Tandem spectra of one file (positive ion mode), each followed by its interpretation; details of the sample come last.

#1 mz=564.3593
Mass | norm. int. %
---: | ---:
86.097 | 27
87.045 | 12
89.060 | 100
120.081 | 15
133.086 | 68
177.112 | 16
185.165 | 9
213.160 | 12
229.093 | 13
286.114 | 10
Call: Ion formula C24H54NO13+; adduct and structure open. Class: Organooxygen compounds. RT 263 s.
Assigned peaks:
87.045 C4H7O2+
89.060 C4H9O2+
177.112 C8H17O4+
286.114 C9H20NO9+

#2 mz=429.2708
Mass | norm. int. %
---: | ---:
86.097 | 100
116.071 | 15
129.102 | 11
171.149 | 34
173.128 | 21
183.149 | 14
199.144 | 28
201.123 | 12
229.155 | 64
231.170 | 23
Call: Ion C20H37N4O6+, likely [M+H]+ of C20H36N4O6; structure open. RT 269 s.
Assigned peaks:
86.097 C5H12N+
116.071 C5H10NO2+
129.102 C6H13N2O+
171.149 C9H19N2O+
173.128 C8H17N2O2+
183.149 C10H19N2O+
199.144 C10H19N2O2+
201.123 C9H17N2O3+
229.155 C11H21N2O3+
231.170 C11H23N2O3+

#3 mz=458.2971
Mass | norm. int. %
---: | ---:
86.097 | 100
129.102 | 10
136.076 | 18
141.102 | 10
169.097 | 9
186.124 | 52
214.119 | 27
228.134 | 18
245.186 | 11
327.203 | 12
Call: Ion C21H40N5O6+, likely [M+H]+ of C21H39N5O6; structure open. RT 266 s.
Assigned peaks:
86.097 C5H12N+
129.102 C6H13N2O+
136.076 C8H10NO+
141.102 C7H13N2O+
169.097 C8H13N2O2+
186.124 C8H16N3O2+
214.119 C9H16N3O3+
228.134 C10H18N3O3+
245.186 C12H25N2O3+
327.203 C15H27N4O4+

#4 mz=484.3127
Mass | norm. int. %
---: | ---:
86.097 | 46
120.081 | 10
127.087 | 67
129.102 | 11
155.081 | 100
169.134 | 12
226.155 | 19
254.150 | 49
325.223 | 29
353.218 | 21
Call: Ion C23H42N5O6+, likely [M+H]+ of C23H41N5O6; structure open. Class: Polypeptides. RT 264 s.
Chance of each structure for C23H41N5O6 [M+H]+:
CCC(C)C(NC(=O)C(NC(=O)C(NC(=O)C1CCCN1C(=O)CN)C(C)C)C(C)C)C(=O)O (in silico) (0.07)
CC(C)CC(NC(=O)C(NC(=O)C(NC(=O)C1CCCN1C(=O)CN)C(C)C)C(C)C)C(=O)O (in silico) (0.05)
something else (0.88)
Assigned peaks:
86.097 C5H12N+
120.081 C8H10N+
127.087 C6H11N2O+
129.102 C6H13N2O+
155.081 C7H11N2O2+
169.134 C9H17N2O+
226.155 C11H20N3O2+
254.150 C12H20N3O3+
325.223 C16H29N4O3+
353.218 C17H29N4O4+

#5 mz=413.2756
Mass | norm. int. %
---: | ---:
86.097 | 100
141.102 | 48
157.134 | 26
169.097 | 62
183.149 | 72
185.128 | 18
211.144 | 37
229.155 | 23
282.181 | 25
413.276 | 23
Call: Ion C20H37N4O5+, likely [M+H]+ of C20H36N4O5; structure open. RT 264 s.
Assigned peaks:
86.097 C5H12N+
141.102 C7H13N2O+
157.134 C8H17N2O+
169.097 C8H13N2O2+
183.149 C10H19N2O+
185.128 C9H17N2O2+
211.144 C11H19N2O2+
229.155 C11H21N2O3+
282.181 C14H24N3O3+
413.276 C20H37N4O5+ precursor

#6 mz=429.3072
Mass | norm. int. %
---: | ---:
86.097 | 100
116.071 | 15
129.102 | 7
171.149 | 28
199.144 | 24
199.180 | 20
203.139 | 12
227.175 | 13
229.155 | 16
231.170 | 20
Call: Ion C21H41N4O5+, likely [M+H]+ of C21H40N4O5; structure open. RT 272 s.
Assigned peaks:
86.097 C5H12N+
116.071 C5H10NO2+
129.102 C6H13N2O+
171.149 C9H19N2O+
199.144 C10H19N2O2+
199.180 C11H23N2O+
203.139 C9H19N2O3+
227.175 C12H23N2O2+
229.155 C11H21N2O3+
231.170 C11H23N2O3+

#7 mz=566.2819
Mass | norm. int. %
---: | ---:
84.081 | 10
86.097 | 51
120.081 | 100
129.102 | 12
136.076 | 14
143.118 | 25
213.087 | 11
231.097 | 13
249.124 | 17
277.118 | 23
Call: Ion C26H40N5O9+, likely [M+H]+ of C26H39N5O9; structure open. RT 265 s.
Assigned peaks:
84.081 C5H10N+
86.097 C5H12N+
120.081 C8H10N+
129.102 C6H13N2O+
136.076 C8H10NO+
143.118 C7H15N2O+
213.087 C9H13N2O4+
231.097 C9H15N2O5+
249.124 C13H17N2O3+
277.118 C14H17N2O4+

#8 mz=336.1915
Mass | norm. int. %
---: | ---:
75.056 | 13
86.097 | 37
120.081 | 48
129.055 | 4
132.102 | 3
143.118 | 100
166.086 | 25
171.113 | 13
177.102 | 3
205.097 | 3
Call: Ion C17H26N3O4+, likely [M+H]+ of C17H25N3O4; structure open. RT 269 s.
Chance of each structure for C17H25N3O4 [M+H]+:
Gly-Leu-Phe, CC(C)CC(NC(=O)CN)C(=O)NC(Cc1ccccc1)C(=O)O (0.20)
Leu-Gly-Phe, CC(C)CC(N)C(=O)NCC(=O)NC(Cc1ccccc1)C(=O)O (0.05)
Val-Ala-Phe, CC(NC(=O)C(N)C(C)C)C(=O)NC(Cc1ccccc1)C(=O)O (0.04)
something else (0.71)
Assigned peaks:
75.056 C2H7N2O+
86.097 C5H12N+
120.081 C8H10N+
143.118 C7H15N2O+
166.086 C9H12NO2+
171.113 C8H15N2O2+

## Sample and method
Source given for the study: environmental samples
MS platform: Q Exactive
Material: seawater dissolved organic matter
Extract: PPL solid-phase extraction
Title: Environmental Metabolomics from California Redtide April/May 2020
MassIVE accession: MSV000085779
